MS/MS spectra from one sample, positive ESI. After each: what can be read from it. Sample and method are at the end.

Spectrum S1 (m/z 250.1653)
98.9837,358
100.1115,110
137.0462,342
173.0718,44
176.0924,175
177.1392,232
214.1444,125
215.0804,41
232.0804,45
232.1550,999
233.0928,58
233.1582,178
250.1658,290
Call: C11H24NO5+; most likely C11H23NO5 as [M+H]+. No structure assigned. Confidence 0.95. Elutes at 147 s.

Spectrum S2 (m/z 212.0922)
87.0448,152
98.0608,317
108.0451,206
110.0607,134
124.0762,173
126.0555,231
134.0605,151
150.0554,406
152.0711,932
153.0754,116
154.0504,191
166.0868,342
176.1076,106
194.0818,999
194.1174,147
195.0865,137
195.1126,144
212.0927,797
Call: The ion is C10H14NO4+. May be an in-source fragment. Confidence 0.99. Elutes at 147 s.

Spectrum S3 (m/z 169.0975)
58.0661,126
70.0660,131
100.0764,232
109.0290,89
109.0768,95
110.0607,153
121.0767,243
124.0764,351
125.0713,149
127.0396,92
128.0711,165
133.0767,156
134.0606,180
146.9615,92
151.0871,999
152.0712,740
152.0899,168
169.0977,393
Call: The ion is C8H13N2O2+. Confidence 0.99. Elutes at 147 s.

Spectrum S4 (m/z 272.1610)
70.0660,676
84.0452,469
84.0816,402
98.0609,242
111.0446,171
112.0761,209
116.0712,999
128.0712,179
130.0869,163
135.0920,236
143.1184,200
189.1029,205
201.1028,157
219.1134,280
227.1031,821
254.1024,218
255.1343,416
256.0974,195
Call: The ion is C12H22N3O4+. Confidence 0.97. Elutes at 148 s.

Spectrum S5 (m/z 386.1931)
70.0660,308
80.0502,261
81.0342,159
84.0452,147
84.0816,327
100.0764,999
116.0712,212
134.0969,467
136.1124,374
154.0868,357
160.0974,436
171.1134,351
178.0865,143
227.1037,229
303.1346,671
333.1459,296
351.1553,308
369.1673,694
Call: Best ion formula, uncertain: C17H28N3O7+. Confidence 0.79. Elutes at 148 s.

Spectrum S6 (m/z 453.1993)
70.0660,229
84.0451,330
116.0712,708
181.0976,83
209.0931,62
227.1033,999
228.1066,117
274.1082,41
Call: The ion is C20H29N4O8+. Confidence 0.93. Elutes at 148 s.

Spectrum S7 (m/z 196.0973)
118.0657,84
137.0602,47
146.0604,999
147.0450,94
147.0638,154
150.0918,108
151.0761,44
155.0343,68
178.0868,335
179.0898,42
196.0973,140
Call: C10H14NO3+; most likely C10H13NO3 as [M+H]+. No structure assigned. Confidence 0.71. Elutes at 149 s.

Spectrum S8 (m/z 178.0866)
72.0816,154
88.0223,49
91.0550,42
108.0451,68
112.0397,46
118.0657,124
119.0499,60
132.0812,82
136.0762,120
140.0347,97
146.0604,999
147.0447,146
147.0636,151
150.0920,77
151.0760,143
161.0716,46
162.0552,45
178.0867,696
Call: The ion is C10H12NO2+. Confidence 0.99. Elutes at 149 s.

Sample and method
Organism or sample type: Cyrtopodium glutiniferum
Instrument: Q Exactive Plus
Preparation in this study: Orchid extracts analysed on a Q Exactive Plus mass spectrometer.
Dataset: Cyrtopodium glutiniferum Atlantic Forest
